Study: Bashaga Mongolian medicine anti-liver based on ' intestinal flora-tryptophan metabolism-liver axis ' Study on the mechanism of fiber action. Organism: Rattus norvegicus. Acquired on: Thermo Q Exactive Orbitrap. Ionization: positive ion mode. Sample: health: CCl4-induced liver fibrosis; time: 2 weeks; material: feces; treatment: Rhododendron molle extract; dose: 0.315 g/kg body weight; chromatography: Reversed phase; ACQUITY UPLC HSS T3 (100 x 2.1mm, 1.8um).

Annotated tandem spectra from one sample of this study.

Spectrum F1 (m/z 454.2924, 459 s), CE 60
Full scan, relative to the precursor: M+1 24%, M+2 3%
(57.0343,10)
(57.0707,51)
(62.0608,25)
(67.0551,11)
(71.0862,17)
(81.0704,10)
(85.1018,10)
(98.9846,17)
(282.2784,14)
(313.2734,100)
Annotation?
LPE 16:0, C21H44NO7P, [M+H]+; lysophosphatidylethanolamine by its class-specific fragments. The spectrum gives chain length, not branching or attachment site.

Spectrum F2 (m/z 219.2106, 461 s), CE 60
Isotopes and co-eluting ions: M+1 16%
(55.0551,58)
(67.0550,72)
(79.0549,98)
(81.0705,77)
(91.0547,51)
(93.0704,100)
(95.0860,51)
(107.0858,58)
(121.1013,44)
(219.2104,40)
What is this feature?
Ion formula C16H27+; adduct and structure open. Confidence 1.00.
Chance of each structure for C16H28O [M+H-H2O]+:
- 1-(2-ethylcyclopropyl)undeca-2,4-dien-6-ol, CCCCCC(O)C=CC=CCC1CC1CC: 0.08
- CCC=CCC=CC=CC(O)CCCCCC (in silico): 0.04
- none of these: 0.88

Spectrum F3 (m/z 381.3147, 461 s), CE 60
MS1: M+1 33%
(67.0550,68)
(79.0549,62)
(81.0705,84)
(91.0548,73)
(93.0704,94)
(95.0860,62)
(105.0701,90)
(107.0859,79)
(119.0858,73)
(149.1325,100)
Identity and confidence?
Ion formula C27H41O+; adduct and structure open. Confidence 0.99.
Chance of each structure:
- C=C(C)C=CC=C(C)C1=CCC2C3CCC4CC(O)CCC4(C)C3CCC12C as [M+H]+: 0.18
- Secalciferol, C=C1CCC(O)CC1=CC=C1CCCC2(C)C1CCC2C(C)CCC(O)C(C)(C)O as [M+H-2H2O]+: 0.04
- none of these: 0.78

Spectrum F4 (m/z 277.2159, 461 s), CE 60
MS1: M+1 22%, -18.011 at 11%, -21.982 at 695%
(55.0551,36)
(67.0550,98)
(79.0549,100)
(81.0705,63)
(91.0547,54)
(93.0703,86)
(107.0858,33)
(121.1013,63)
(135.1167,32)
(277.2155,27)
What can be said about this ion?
Ion formula C18H29O2+; adduct and structure open. Confidence 1.00.

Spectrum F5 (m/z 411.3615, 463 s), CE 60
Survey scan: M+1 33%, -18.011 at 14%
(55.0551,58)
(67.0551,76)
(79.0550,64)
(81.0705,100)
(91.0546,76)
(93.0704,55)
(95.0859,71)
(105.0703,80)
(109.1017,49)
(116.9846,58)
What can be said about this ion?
Ion formula C29H47O+; adduct and structure open. Confidence 1.00.

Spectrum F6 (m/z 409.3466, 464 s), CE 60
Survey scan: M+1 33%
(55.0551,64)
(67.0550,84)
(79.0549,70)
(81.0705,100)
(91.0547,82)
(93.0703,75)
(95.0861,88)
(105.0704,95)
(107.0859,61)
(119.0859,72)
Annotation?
Ion formula C29H45O+; adduct and structure open. Confidence 0.99.

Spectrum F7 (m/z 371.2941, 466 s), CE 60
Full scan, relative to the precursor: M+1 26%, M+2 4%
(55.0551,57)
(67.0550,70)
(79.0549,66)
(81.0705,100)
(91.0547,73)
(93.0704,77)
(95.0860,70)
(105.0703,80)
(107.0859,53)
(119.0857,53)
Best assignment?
Ion formula C25H39O2+; adduct and structure open. Class: Steroids and steroid derivatives. Confidence 1.00.
Chance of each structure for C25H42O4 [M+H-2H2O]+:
- Methyl Deoxycholate, COC(=O)CCC(C)C1CCC2C3CCC4CC(O)CCC4(C)C3CC(O)C12C: 0.08
- COC(=O)CCC(C)C1CCC2C3CCC4CC(O)CCC4(C)C3C(O)CC12C: 0.03
- none of these: 0.89

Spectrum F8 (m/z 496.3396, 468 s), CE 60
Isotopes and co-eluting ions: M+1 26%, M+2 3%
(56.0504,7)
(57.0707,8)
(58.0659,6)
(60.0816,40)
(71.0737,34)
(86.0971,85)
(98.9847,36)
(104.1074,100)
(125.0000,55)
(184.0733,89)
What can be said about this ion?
Peaks explained: 184.0733 C5H15NO4P+, 104.1074 C5H14NO+, 86.0971 C5H12N+. Level 3: LPC 16:0 | C24H50NO7P | [M+H]+. The spectrum gives chain length, not branching or attachment site.

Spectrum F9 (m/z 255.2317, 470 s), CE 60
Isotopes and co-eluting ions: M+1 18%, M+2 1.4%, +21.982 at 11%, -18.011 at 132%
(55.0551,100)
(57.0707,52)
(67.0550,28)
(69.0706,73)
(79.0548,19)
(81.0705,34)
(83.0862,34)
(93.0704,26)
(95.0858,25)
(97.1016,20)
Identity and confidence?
Ion formula C16H31O2+; adduct and structure open. Class: Fatty Acyls. Confidence 1.00.

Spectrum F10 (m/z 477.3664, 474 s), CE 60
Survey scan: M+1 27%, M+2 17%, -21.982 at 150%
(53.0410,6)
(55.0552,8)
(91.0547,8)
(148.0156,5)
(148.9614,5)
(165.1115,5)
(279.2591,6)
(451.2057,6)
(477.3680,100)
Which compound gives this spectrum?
Unassigned.

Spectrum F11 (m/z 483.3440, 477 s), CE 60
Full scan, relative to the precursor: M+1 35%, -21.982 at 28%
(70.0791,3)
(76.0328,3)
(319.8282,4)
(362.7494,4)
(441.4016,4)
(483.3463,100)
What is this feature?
Unassigned.

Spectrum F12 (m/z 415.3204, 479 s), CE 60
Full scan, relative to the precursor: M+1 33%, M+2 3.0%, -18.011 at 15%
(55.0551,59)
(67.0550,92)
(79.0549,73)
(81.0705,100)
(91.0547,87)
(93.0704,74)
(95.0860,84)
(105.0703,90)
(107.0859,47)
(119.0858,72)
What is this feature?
Assigned ions: 81.0705 C6H9+, 67.0550 C5H7+. Ion formula C27H43O3+; adduct and structure open. Confidence 0.99.
